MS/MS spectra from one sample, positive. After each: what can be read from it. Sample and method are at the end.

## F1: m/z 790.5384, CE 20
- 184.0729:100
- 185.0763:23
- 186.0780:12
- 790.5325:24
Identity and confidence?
Ion formula probably C45H77NO8P+. tR 697 s.
Peak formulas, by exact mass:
- 790.5325 = C45H77NO8P+ precursor
- 184.0729 = C5H15NO4P+

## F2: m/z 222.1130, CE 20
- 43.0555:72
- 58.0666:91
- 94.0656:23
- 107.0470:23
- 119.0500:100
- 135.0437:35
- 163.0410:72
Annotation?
Composition C12H16NO3+; not identified further. tR 705 s.
Peak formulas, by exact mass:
- 135.0437 = C8H7O2+ loss of C4H9NO
- 119.0500 = C8H7O+
- 94.0656 = C6H8N+
- 58.0666 = C3H8N+
- 43.0555 = C3H7+

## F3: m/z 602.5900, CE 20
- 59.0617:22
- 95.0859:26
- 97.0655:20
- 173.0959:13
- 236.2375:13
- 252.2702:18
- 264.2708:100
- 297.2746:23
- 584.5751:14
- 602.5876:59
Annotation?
Cer 18:1;O2/22:1, C40H77NO3, [M+H-H2O]+; ceramide by its class-specific fragments. tR 717 s.
Peak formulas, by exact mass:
- 602.5876 = C40H76NO2+ precursor
- 584.5751 = C40H74NO+ loss of H2O
- 264.2708 = C18H34N+
- 252.2702 = C17H34N+
- 236.2375 = C16H30N+
- 173.0959 = C12H13O+
- 97.0655 = C6H9O+
- 95.0859 = C7H11+

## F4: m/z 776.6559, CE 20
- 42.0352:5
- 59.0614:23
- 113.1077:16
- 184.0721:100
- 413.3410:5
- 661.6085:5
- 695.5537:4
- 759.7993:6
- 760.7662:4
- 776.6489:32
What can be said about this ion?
[M+H]+ of PC O-36:0, C44H90NO7P (rule-based lipid annotation). tR 734 s.
Peak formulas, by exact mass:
- 776.6489 = C44H91NO7P+ precursor
- 413.3410 = C28H45O2+
- 184.0721 = C5H15NO4P+
- 42.0352 = C2H4N+

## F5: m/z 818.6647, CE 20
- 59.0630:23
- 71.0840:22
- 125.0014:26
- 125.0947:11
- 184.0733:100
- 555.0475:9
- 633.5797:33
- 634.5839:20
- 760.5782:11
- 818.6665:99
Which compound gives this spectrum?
[M+H]+ of PC 38:0, C46H92NO8P (rule-based lipid annotation). tR 740 s.
Peak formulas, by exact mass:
- 818.6665 = C46H93NO8P+ precursor
- 760.5782 = C42H83NO8P+ loss of C4H10
- 633.5797 = C41H77O4+
- 125.0947 = C8H13O+
- 125.0014 = C2H6O4P+
- 71.0840 = C5H11+

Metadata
Species named by the depositors: Mesocricetus auratus
Mass spectrometer: Agilent 6545 QTOF
Run details: material: Brain; chromatography: Reversed phase; Agilent InfinityLab Poroshell 120 EC-C18 (100 x 3mm,2.7um)
Data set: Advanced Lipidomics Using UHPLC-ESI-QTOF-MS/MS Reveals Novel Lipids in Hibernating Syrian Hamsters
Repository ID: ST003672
